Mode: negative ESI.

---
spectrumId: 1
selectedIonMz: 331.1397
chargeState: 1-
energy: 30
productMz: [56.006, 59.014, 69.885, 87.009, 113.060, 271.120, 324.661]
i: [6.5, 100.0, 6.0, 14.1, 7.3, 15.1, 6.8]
annotation: [null, "C2H3O2-", null, "C3H3O3-", "C6H9O2-", "C13H19O6-", null]
Interpretation: The ion is C15H23O8-. (p = 0.99). Retention time: 595 s.

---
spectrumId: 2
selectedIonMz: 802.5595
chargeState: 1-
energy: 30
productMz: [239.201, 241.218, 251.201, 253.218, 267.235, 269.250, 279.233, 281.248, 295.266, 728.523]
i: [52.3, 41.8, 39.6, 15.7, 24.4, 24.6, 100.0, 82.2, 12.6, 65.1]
annotation: ["C15H27O2-", "C15H29O2-", null, "C16H29O2-", null, null, "C18H31O2-", "C18H33O2-", null, "C40H75NO8P-"]
Interpretation: [M+CH3COO]- of PC 33:2, C41H78NO8P (rule-based lipid annotation). Retention time: 595 s.

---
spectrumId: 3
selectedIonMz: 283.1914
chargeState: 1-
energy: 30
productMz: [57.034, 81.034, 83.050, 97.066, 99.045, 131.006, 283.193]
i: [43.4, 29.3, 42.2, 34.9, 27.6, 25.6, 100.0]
annotation: ["C3H5O-", "C5H5O-", "C5H7O-", "C6H9O-", "C5H7O2-", null, "C16H27O4- precursor"]
Interpretation: The ion is C16H27O4-. (p = 0.99). Retention time: 594 s.

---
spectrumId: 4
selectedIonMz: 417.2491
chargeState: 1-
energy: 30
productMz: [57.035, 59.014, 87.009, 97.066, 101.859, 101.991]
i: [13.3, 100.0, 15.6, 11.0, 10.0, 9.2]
annotation: ["C3H5O-", "C2H3O2-", "C3H3O3-", "C6H9O-", null, null]
Interpretation: The ion is C21H37O8-. (p = 0.96). Retention time: 591 s.

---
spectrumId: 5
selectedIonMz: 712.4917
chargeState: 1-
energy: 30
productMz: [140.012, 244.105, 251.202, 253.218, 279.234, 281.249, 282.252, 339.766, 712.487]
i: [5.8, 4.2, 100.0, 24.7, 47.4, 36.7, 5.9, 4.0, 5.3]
annotation: ["C2H7NO4P-", null, "C16H27O2-", null, "C18H31O2-", "C18H33O2-", null, null, "C39H71NO8P- precursor"]
Interpretation: PE 34:3, C39H72NO8P, [M-H]-; phosphatidylethanolamine by its class-specific fragments. Sum composition; the individual chains are not resolved. Retention time: 593 s.

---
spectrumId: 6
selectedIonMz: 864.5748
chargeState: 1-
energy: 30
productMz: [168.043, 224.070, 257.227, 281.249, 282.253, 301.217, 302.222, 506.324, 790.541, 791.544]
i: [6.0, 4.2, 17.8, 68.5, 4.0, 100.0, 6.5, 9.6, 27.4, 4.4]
annotation: ["C4H11NO4P-", "C7H15NO5P-", "C19H29-", "C18H33O2-", null, "C20H29O2-", null, "C25H49NO7P-", "C45H77NO8P-", null]
Interpretation: Head-group and chain ions give phosphatidylcholine: PC 18:1_20:5, C46H80NO8P, [M+CH3COO]-. Double-bond positions are not determined. Retention time: 596 s.

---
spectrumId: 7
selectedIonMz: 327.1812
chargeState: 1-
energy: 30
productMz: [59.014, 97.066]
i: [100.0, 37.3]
annotation: ["C2H3O2-", "C6H9O-"]
Interpretation: The ion is C17H27O6-. (p = 0.98). Retention time: 595 s.

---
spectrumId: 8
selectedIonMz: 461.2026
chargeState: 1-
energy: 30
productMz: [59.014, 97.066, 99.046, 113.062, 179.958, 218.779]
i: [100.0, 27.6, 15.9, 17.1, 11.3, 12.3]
annotation: ["C2H3O2-", "C6H9O-", "C5H7O2-", "C6H9O2-", null, null]
Interpretation: The ion is C21H33O11-. (p = 0.99). Retention time: 594 s.

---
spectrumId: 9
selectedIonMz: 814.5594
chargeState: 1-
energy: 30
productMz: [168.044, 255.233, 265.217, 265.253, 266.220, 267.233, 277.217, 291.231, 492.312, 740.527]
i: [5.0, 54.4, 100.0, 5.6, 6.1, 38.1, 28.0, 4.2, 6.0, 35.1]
annotation: ["C4H11NO4P-", "C16H31O2-", "C17H29O2-", "C18H33O-", null, "C17H31O2-", "C18H29O2-", null, null, null]
Interpretation: PC 34:3, C42H78NO8P, [M+CH3COO]-; phosphatidylcholine by its class-specific fragments. Retention time: 595 s.

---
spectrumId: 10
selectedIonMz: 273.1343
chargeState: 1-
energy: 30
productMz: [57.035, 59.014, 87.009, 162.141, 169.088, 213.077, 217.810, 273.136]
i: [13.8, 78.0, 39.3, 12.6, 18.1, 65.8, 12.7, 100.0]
annotation: ["C3H5O-", "C2H3O2-", "C3H3O3-", null, "C9H13O3-", "C10H13O5-", null, "C13H21O6- precursor"]
Interpretation: The ion is C13H21O6-. (p = 1.00). Retention time: 593 s.

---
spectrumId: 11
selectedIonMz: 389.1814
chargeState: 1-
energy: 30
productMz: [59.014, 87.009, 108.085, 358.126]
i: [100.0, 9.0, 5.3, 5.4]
annotation: ["C2H3O2-", "C3H3O3-", null, null]
Interpretation: The ion is C18H29O9-. (p = 0.99). Retention time: 596 s.

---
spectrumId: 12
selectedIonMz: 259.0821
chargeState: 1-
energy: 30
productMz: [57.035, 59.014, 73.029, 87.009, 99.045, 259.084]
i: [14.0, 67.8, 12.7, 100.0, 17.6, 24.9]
annotation: ["C3H5O-", "C2H3O2-", "C3H5O2-", "C3H3O3-", "C5H7O2-", "C11H15O7- precursor"]
Interpretation: The ion is C11H15O7-. (p = 0.99). Retention time: 594 s.

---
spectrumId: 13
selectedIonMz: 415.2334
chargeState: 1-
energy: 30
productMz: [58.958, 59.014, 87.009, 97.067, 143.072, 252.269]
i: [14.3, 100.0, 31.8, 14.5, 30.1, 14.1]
annotation: [null, "C2H3O2-", "C3H3O3-", "C6H9O-", "C7H11O3-", null]
Interpretation: The ion is C21H35O8-. (p = 0.98). Retention time: 595 s.

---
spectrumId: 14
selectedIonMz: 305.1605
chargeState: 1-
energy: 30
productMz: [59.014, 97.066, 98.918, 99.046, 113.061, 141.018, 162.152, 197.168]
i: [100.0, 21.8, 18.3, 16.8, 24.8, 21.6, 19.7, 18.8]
annotation: ["C2H3O2-", "C6H9O-", null, "C5H7O2-", "C6H9O2-", null, null, null]
Interpretation: The ion is C14H25O7-. (p = 0.97). Retention time: 591 s.

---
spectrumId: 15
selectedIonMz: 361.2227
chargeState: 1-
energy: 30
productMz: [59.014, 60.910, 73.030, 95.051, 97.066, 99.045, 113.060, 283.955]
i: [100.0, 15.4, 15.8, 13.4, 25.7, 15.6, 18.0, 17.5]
annotation: ["C2H3O2-", null, "C3H5O2-", null, "C6H9O-", "C5H7O2-", "C6H9O2-", null]
Interpretation: The ion is C18H33O7-. (p = 0.97). Retention time: 596 s.

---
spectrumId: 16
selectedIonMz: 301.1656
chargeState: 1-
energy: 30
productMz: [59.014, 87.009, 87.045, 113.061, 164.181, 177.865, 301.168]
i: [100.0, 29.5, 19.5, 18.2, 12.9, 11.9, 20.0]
annotation: ["C2H3O2-", "C3H3O3-", "C4H7O2-", "C6H9O2-", null, null, "C15H25O6- precursor"]
Interpretation: The ion is C15H25O6-. (p = 0.99). Retention time: 592 s.

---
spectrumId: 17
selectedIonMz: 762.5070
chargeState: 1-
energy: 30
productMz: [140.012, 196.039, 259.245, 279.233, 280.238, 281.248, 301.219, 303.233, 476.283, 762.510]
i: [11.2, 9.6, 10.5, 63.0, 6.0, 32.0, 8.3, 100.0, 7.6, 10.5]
annotation: ["C2H7NO4P-", "C5H11NO5P-", null, "C18H31O2-", null, "C18H33O2-", null, "C20H31O2-", null, "C43H73NO8P- precursor"]
Interpretation: phosphatidylethanolamine; PE 18:2_20:4; C43H74NO8P; [M-H]-. Retention time: 596 s.

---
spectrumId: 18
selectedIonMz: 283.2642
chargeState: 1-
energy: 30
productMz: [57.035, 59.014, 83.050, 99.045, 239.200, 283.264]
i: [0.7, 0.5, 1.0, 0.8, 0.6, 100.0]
annotation: ["C3H5O-", "C2H3O2-", "C5H7O-", "C5H7O2-", null, "C18H35O2- precursor"]
Interpretation: The ion is C18H35O2-. Class: Fatty Acyls. Possibly formed in the source. (p = 1.00). Retention time: 594 s.

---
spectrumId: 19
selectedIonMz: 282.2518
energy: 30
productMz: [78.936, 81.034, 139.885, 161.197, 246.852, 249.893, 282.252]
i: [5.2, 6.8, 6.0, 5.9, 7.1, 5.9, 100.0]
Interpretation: No annotation. Retention time: 595 s.

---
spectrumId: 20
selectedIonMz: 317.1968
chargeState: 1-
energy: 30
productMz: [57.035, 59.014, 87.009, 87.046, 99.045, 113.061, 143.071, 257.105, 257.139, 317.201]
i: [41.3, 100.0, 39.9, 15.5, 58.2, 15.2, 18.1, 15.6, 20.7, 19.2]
annotation: ["C3H5O-", "C2H3O2-", "C3H3O3-", "C4H7O2-", "C5H7O2-", "C6H9O2-", "C7H11O3-", null, "C13H21O5-", null]
Interpretation: The ion is C16H29O6-. (p = 0.98). Retention time: 596 s.

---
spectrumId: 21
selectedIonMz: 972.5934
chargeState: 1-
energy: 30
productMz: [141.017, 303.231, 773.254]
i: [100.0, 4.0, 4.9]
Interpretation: Not annotated. Retention time: 592 s.

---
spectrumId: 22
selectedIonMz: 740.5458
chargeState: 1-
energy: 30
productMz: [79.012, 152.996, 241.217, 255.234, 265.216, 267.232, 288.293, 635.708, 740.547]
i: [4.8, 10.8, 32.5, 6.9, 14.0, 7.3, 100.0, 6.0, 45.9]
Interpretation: Unknown. Retention time: 592 s.

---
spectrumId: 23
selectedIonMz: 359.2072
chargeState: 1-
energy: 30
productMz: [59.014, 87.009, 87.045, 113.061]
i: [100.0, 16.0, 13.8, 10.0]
annotation: ["C2H3O2-", "C3H3O3-", "C4H7O2-", "C6H9O2-"]
Interpretation: The ion is C18H31O7-. (p = 0.98). Retention time: 595 s.

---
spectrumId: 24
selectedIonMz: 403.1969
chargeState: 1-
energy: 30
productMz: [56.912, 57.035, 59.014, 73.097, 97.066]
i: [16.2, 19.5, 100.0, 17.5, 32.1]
annotation: [null, "C3H5O-", "C2H3O2-", null, "C6H9O-"]
Interpretation: The ion is C19H31O9-. (p = 0.90). Retention time: 593 s.

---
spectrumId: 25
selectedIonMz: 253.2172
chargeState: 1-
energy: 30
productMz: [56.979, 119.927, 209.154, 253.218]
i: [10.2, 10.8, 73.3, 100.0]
annotation: [null, null, "C13H21O2-", "C16H29O2- precursor"]
Interpretation: The ion is C16H29O2-. Possibly formed in the source. (p = 1.00). Retention time: 595 s.

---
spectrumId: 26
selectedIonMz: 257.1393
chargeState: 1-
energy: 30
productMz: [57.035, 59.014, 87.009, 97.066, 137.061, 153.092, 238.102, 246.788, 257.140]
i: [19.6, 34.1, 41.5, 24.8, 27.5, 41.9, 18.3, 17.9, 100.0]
annotation: ["C3H5O-", "C2H3O2-", "C3H3O3-", "C6H9O-", "C8H9O2-", "C9H13O2-", null, null, "C13H21O5- precursor"]
Interpretation: The ion is C13H21O5-. (p = 0.97). Retention time: 595 s.

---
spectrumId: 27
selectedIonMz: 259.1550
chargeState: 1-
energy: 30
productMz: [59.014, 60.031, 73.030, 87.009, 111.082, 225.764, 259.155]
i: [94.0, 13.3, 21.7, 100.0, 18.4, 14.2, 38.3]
annotation: ["C2H3O2-", null, "C3H5O2-", "C3H3O3-", "C7H11O-", null, "C13H23O5- precursor"]
Interpretation: The ion is C13H23O5-. (p = 1.00). Retention time: 596 s.

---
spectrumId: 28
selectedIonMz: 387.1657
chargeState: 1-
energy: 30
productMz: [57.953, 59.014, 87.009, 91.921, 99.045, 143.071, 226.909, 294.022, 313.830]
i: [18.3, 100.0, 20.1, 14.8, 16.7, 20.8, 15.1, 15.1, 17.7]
annotation: [null, "C2H3O2-", "C3H3O3-", null, "C5H7O2-", "C7H11O3-", null, null, null]
Interpretation: The ion is C18H27O9-. (p = 0.99). Retention time: 594 s.

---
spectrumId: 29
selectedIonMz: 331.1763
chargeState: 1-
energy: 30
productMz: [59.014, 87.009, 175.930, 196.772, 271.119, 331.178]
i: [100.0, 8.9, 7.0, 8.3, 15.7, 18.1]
annotation: ["C2H3O2-", "C3H3O3-", null, null, "C13H19O6-", "C16H27O7- precursor"]
Interpretation: The ion is C16H27O7-. (p = 0.98). Retention time: 592 s.

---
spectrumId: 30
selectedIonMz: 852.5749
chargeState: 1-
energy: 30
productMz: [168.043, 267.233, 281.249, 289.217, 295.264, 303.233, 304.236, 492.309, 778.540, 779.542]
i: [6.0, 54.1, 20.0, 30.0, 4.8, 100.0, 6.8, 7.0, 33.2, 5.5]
annotation: ["C4H11NO4P-", "C17H31O2-", "C18H33O2-", "C19H29O2-", "C19H35O2-", "C20H31O2-", null, "C24H47NO7P-", "C44H77NO8P-", null]
Interpretation: [M+CH3COO]- of PC 37:5, C45H80NO8P (rule-based lipid annotation). Retention time: 593 s.

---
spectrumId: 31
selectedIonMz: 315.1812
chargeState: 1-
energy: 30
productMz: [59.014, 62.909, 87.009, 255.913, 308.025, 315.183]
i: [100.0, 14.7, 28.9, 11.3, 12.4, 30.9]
annotation: ["C2H3O2-", null, "C3H3O3-", null, null, "C16H27O6- precursor"]
Interpretation: The ion is C16H27O6-. (p = 0.91). Retention time: 591 s.

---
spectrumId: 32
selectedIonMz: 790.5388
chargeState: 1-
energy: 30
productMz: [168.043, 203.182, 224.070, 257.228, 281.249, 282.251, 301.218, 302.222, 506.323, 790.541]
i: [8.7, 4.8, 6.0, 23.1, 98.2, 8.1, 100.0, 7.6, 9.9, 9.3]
annotation: ["C4H11NO4P-", null, "C7H15NO5P-", "C19H29-", "C18H33O2-", null, "C20H29O2-", null, null, "C45H77NO8P- precursor"]
Interpretation: The ion is C45H77NO8P-. Class: Glycerophospholipids. (p = 1.00). Retention time: 592 s.

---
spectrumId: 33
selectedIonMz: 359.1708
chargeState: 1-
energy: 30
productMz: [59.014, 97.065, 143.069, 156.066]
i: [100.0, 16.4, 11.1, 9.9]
annotation: ["C2H3O2-", "C6H9O-", null, null]
Interpretation: The ion is C17H27O8-. (p = 0.91). Retention time: 593 s.

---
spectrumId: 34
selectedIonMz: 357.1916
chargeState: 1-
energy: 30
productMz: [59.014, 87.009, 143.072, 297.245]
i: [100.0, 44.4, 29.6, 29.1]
annotation: ["C2H3O2-", "C3H3O3-", "C7H11O3-", null]
Interpretation: The ion is C18H29O7-. (p = 0.98). Retention time: 593 s.

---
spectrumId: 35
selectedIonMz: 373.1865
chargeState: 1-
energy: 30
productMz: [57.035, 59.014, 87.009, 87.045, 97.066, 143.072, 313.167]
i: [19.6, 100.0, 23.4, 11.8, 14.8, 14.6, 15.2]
annotation: ["C3H5O-", "C2H3O2-", "C3H3O3-", "C4H7O2-", "C6H9O-", "C7H11O3-", null]
Interpretation: The ion is C18H29O8-. (p = 0.98). Retention time: 596 s.

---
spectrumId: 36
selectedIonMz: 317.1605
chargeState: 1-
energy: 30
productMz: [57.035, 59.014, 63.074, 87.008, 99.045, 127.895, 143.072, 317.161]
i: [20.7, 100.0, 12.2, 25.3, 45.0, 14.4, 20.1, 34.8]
annotation: ["C3H5O-", "C2H3O2-", null, "C3H3O3-", "C5H7O2-", null, "C7H11O3-", "C15H25O7- precursor"]
Interpretation: The ion is C15H25O7-. (p = 0.92). Retention time: 592 s.

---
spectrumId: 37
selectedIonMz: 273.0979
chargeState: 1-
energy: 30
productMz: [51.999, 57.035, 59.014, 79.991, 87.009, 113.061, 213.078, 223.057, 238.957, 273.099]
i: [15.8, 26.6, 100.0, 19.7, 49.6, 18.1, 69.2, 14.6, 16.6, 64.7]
annotation: [null, "C3H5O-", "C2H3O2-", "C4O2-•", "C3H3O3-", "C6H9O2-", "C10H13O5-", null, null, "C12H17O7- precursor"]
Interpretation: The ion is C12H17O7-. (p = 0.99). Retention time: 595 s.

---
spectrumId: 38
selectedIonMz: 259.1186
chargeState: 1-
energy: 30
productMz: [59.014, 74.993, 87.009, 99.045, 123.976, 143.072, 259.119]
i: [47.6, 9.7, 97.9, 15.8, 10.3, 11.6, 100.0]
annotation: ["C2H3O2-", null, "C3H3O3-", "C5H7O2-", null, "C7H11O3-", "C12H19O6- precursor"]
Interpretation: The ion is C12H19O6-. (p = 1.00). Retention time: 591 s.

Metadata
Organism or sample type: Caenorhabditis elegans
Acquired on: Thermo Orbitrap ID-X Tribrid
Sample: method: negative mode lipidomics, C18; time: day 1 adult; genotype: osm-8(dr170) ptr-23(dr180) double mutant; material: whole worms (day 1 adults); medium: NGM plates with OP50, 51 mM NaCl; sample source: C.Elegans tissue
Dataset: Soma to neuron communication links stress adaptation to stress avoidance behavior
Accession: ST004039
